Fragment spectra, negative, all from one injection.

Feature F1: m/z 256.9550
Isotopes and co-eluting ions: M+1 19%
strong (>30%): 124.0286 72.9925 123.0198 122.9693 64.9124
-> Unassigned. Eluted at 382 s. CE 40.

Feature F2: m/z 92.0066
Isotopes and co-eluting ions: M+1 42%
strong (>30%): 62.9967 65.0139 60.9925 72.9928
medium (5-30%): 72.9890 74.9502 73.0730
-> Unknown. Eluted at 322 s. CE 40.

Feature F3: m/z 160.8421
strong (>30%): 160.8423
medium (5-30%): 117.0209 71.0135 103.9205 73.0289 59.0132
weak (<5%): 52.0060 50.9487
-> Unassigned. Eluted at 370 s. CE 40.

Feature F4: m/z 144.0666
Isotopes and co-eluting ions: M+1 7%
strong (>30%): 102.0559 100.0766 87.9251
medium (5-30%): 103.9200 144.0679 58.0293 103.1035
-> Likely formula C6H11NO3 ([M-H]-, ion C6H10NO3-). Class: Carboxylic acids and derivatives. Confidence 0.94. Eluted at 210 s. CE 40.
Possible structures for C6H11NO3 [M-H]- (probability): 4-acetamidobutanoate, CC(=O)NCCCC(=O)O (49%); 2-acetamidobutanoic acid, CCC(NC(C)=O)C(=O)O (5%); not listed (46%)
Assigned peaks: m/z 144.0679 C6H10NO3- precursor; m/z 102.0559 C4H8NO2- loss of C2H2O; m/z 100.0766 C5H10NO- loss of CO2; m/z 58.0293 C2H4NO- loss of C4H6O2

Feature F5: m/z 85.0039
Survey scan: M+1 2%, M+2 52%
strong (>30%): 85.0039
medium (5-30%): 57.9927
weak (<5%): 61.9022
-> Likely formula C2H2N2O2 ([M-H]-, ion C2HN2O2-). Confidence 0.91. Eluted at 249 s. CE 40.
Assigned peaks: m/z 85.0039 C2HN2O2- precursor; m/z 57.9927 CNO2- loss of HCN

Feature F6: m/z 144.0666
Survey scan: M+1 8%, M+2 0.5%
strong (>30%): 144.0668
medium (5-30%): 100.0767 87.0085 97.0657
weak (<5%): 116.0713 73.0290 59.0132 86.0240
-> Likely formula C6H11NO3 ([M-H]-, ion C6H10NO3-). Confidence 0.84. Eluted at 406 s. CE 40.
Possible structures for C6H11NO3 [M-H]- (probability): 4-amino-2-oxohexanoic acid, CCC(N)CC(=O)C(=O)O (22%); not listed (78%)
Assigned peaks: m/z 144.0668 C6H10NO3- precursor; m/z 116.0713 C5H10NO2- loss of CO; m/z 100.0767 C5H10NO- loss of CO2; m/z 87.0085 C3H3O3- loss of C3H7N; m/z 86.0240 C3H4NO2- loss of C3H6O; m/z 73.0290 C3H5O2- loss of C3H5NO; m/z 59.0132 C2H3O2- loss of C4H7NO

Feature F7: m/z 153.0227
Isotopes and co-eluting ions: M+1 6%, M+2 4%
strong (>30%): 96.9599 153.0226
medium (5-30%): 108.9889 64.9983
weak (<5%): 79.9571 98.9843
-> Likely formula C4H10O4S ([M-H]-, ion C4H9O4S-). Class: Organic sulfuric acids and derivatives. Confidence 1.00. Eluted at 360 s. CE 40.
Possible structures for C4H10O4S [M-H]- (probability): Butyl hydrogen sulfate, CCCCOS(=O)(=O)O (29%); 2-methylpropyl hydrogen sulfate, CC(C)COS(=O)(=O)O (5%); not listed (66%)
Assigned peaks: m/z 153.0226 C4H9O4S- precursor; m/z 96.9599 HO4S- loss of C4H8

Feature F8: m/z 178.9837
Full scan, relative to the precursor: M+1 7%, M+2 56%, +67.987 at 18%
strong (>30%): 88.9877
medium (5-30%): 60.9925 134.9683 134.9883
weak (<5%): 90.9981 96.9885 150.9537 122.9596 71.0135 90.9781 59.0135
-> Not annotated. Eluted at 338 s. CE 40.

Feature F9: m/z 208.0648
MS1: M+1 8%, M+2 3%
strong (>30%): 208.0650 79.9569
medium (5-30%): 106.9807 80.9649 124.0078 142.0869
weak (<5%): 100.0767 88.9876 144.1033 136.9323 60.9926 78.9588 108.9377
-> Likely formula C7H15NO4S ([M-H]-, ion C7H14NO4S-). Confidence 0.98. Eluted at 365 s. CE 40.
Assigned peaks: m/z 208.0650 C7H14NO4S- precursor; m/z 144.1033 C7H14NO2- loss of O2S; m/z 142.0869 C7H12NO2- loss of H2O2S; m/z 124.0078 C2H6NO3S- loss of C5H8O; m/z 106.9807 C2H3O3S-; m/z 100.0767 C5H10NO-; m/z 88.9876 C2HO4-; m/z 80.9649 HO3S-

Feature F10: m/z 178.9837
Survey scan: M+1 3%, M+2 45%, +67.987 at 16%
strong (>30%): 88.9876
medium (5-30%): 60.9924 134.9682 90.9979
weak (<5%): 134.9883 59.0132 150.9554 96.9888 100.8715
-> Not annotated. Eluted at 316 s. CE 40.

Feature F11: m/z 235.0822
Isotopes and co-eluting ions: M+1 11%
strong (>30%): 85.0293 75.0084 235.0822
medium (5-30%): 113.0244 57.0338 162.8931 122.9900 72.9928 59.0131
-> Likely formula C9H16O7 ([M-H]-, ion C9H15O7-). Class: Organooxygen compounds. Confidence 0.99. Eluted at 318 s. CE 40.
Assigned peaks: m/z 235.0822 C9H15O7- precursor; m/z 113.0244 C5H5O3-; m/z 85.0293 C4H5O2-; m/z 75.0084 C2H3O3-; m/z 72.9928 C2HO3-; m/z 59.0131 C2H3O2-; m/z 57.0338 C3H5O-

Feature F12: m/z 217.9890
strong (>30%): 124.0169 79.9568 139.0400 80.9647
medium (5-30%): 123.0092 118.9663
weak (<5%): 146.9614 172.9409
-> Unassigned. Eluted at 378 s. CE 40.

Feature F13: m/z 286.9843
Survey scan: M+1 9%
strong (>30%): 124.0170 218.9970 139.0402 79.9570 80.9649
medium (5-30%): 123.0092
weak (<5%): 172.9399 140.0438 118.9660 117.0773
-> Likely formula C7H8O6S ([M-H+HCOONa]-, ion C8H8NaO8S-). Class: Organic sulfuric acids and derivatives. This ion alone may not settle the call. Confidence 0.93. Eluted at 376 s. CE 40.
Assigned peaks: m/z 218.9970 C7H7O6S- loss of CHNaO2; m/z 139.0402 C7H7O3-; m/z 124.0170 C6H4O3-•; m/z 80.9649 HO3S-

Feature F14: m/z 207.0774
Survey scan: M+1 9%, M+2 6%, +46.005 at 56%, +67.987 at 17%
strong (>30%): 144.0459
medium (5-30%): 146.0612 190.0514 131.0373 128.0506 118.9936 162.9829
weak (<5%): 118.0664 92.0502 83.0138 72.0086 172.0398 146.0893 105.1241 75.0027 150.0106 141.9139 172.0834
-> Putatively Kynurenine (C10H12N2O3, [M-H]-): Nc1ccccc1C(=O)CC(N)C(=O)O. Belongs to Organic oxygen compounds > Organooxygen compounds. Eluted at 392 s. CE 40.
Assigned peaks: m/z 190.0514 C10H8NO3- loss of NH3; m/z 172.0398 C10H6NO2- loss of H2O + NH3; m/z 146.0612 C9H8NO- loss of CH3NO2; m/z 144.0459 C9H6NO- loss of CH5NO2; m/z 131.0373 C8H5NO-•; m/z 128.0506 C9H6N- loss of CH5NO3; m/z 118.0664 C8H8N- loss of C2H3NO3; m/z 92.0502 C6H6N- from *c1ccccc1N; m/z 72.0086 C2H2NO2-

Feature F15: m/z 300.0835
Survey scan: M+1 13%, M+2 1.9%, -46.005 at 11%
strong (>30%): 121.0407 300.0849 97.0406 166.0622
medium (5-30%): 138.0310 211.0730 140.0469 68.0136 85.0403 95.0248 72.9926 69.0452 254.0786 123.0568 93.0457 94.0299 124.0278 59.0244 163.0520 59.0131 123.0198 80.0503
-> Ion formula C11H14N3O7-; adduct and structure open. Confidence 0.97. Eluted at 382 s. CE 40.
Assigned peaks: m/z 300.0849 C11H14N3O7- precursor; m/z 254.0786 C10H12N3O5- loss of CH2O2; m/z 211.0730 C9H11N2O4- loss of C2H3NO3; m/z 166.0622 C7H8N3O2-; m/z 163.0520 C8H7N2O2-; m/z 140.0469 C5H6N3O2-; m/z 138.0310 C5H4N3O2-; m/z 124.0278 C5H4N2O2-•; m/z 123.0568 C6H7N2O-; m/z 123.0198 C5H3N2O2-; m/z 121.0407 C6H5N2O-; m/z 97.0406 C4H5N2O-; m/z 95.0248 C4H3N2O-; m/z 94.0299 C5H4NO-; m/z 93.0457 C5H5N2-; m/z 85.0403 C3H5N2O-; m/z 80.0503 C5H6N-; m/z 72.9926 C2HO3-; m/z 69.0452 C3H5N2-; m/z 68.0136 C3H2NO-; m/z 59.0131 C2H3O2-

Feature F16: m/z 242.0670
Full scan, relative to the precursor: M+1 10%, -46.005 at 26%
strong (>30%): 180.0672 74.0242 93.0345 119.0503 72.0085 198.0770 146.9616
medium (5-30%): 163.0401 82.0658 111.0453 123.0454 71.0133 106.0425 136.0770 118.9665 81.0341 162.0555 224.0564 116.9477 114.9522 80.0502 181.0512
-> Ion formula C10H12NO6-; adduct and structure open. Confidence 1.00. Eluted at 203 s. CE 40.
Assigned peaks: m/z 224.0564 C10H10NO5- loss of H2O; m/z 198.0770 C9H12NO4- loss of CO2; m/z 181.0512 C9H9O4- loss of CH3NO2; m/z 180.0672 C9H10NO3- loss of CH2O3; m/z 163.0401 C9H7O3- loss of CH5NO3; m/z 162.0555 C9H8NO2- loss of CH4O4; m/z 136.0770 C8H10NO-; m/z 123.0454 C7H7O2-; m/z 119.0503 C8H7O-; m/z 111.0453 C6H7O2-; m/z 106.0425 C7H6O-•; m/z 93.0345 C6H5O-; m/z 82.0658 C5H8N-; m/z 81.0341 C5H5O-; m/z 80.0502 C5H6N-; m/z 74.0242 C2H4NO2-; m/z 72.0085 C2H2NO2-; m/z 71.0133 C3H3O2-

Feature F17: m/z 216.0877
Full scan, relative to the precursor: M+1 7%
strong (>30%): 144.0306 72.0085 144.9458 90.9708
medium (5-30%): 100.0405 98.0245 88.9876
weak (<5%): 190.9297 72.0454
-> Likely formula C9H15NO5 ([M-H]-, ion C9H14NO5-). Confidence 0.94. Eluted at 266 s. CE 40.
Assigned peaks: m/z 144.0306 C5H6NO4- loss of C4H8O; m/z 100.0405 C4H6NO2-; m/z 98.0245 C4H4NO2-; m/z 88.9876 C2HO4-; m/z 72.0454 C3H6NO-; m/z 72.0085 C2H2NO2-

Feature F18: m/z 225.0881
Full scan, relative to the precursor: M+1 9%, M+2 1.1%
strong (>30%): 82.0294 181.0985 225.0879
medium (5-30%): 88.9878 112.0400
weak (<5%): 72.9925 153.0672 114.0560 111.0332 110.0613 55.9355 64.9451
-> Likely formula C10H14N2O4 ([M-H]-, ion C10H13N2O4-). Class: Carboxylic acids and derivatives. Confidence 0.94. Eluted at 405 s. CE 40.
Possible structures for C10H14N2O4 [M-H]- (probability): PyroGlu-Pro, O=C1CCC(C(=O)N2CCCC2C(=O)O)N1 (46%); O=C(O)C1CCC(=O)N1C(=O)C1CCCN1 (9%); CC1NC(C(=O)N2CCCC2C(=O)O)=CO1 (5%); Cc1ocnc1C(=O)NC(C(=O)O)C(C)C (4%); Cc1coc(C(=O)NC(C(=O)O)C(C)C)n1 (4%); not listed (32%)
Assigned peaks: m/z 225.0879 C10H13N2O4- precursor; m/z 181.0985 C9H13N2O2- loss of CO2; m/z 112.0400 C5H6NO2-; m/z 88.9878 C2HO4-; m/z 82.0294 C4H4NO-

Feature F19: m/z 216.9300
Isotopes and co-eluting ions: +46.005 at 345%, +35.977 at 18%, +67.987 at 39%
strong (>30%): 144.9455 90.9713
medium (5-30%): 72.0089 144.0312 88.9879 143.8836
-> Not annotated. Eluted at 270 s. CE 40.

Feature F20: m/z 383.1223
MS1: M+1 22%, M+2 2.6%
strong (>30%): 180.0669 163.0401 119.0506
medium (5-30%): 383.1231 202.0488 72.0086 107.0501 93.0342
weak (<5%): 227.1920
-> Level 3: C9H11NO3 | [2M+Na-2H]- | Tyrosine or isomer | NC(Cc1ccc(O)cc1)C(=O)O. Compound class: Carboxylic acids and derivatives. Eluted at 206 s. CE 40.
Assigned peaks: m/z 383.1231 C18H20N2NaO6- precursor; m/z 202.0488 C9H9NNaO3-; m/z 180.0669 C9H10NO3-; m/z 163.0401 C9H7O3-; m/z 119.0506 C8H7O-; m/z 93.0342 C6H5O-; m/z 72.0086 C2H2NO2-

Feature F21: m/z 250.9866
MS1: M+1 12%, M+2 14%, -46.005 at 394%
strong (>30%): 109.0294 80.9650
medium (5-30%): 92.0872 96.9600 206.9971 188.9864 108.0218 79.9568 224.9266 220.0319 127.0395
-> Ion formula C7H7O8S-; adduct and structure open. Confidence 0.95. Eluted at 242 s. CE 40.
Assigned peaks: m/z 206.9971 C6H7O6S- loss of CO2; m/z 188.9864 C6H5O5S- loss of CH2O3; m/z 127.0395 C6H7O3-; m/z 109.0294 C6H5O2-; m/z 108.0218 C6H4O2-•; m/z 96.9600 HO4S-; m/z 80.9650 HO3S-

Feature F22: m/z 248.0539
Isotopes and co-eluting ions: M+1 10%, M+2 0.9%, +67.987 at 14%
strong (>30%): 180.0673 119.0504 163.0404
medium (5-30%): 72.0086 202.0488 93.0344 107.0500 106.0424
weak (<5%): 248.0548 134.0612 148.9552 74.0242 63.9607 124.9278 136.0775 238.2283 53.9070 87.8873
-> Ion formula C10H11NNaO5-; adduct and structure open. This ion alone may not settle the call. Confidence 0.98. Eluted at 204 s. CE 40.
Assigned peaks: m/z 248.0548 C10H11NNaO5- precursor; m/z 202.0488 C9H9NNaO3- loss of CH2O2; m/z 180.0673 C9H10NO3- loss of CHNaO2; m/z 163.0404 C9H7O3- loss of CH4NNaO2; m/z 119.0504 C8H7O-; m/z 107.0500 C7H7O-; m/z 93.0344 C6H5O-; m/z 72.0086 C2H2NO2-

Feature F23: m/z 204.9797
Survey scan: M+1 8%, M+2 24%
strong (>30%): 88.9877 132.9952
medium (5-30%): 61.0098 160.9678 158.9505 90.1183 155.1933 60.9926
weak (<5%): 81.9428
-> Unassigned. Eluted at 262 s. CE 40.

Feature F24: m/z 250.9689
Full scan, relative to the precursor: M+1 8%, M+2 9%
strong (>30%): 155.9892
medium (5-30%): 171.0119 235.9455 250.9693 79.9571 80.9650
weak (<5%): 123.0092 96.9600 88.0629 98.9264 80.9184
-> Likely formula C7H8O6S2 ([M-H]-, ion C7H7O6S2-). Class: Organic sulfuric acids and derivatives. Confidence 0.99. Eluted at 411 s. CE 40.
Assigned peaks: m/z 250.9693 C7H7O6S2- precursor; m/z 235.9455 C6H4O6S2-•; m/z 171.0119 C7H7O3S- loss of SO3; m/z 155.9892 C6H4O3S-•; m/z 80.9650 HO3S-

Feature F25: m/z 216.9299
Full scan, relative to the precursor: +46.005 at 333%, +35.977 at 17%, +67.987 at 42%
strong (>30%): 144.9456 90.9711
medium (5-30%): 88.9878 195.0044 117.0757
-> Not annotated. Eluted at 208 s. CE 40.

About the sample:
Sample origin: Canis lupus familiaris
Acquired on: Thermo Q Exactive Orbitrap
Material: serum
Sample: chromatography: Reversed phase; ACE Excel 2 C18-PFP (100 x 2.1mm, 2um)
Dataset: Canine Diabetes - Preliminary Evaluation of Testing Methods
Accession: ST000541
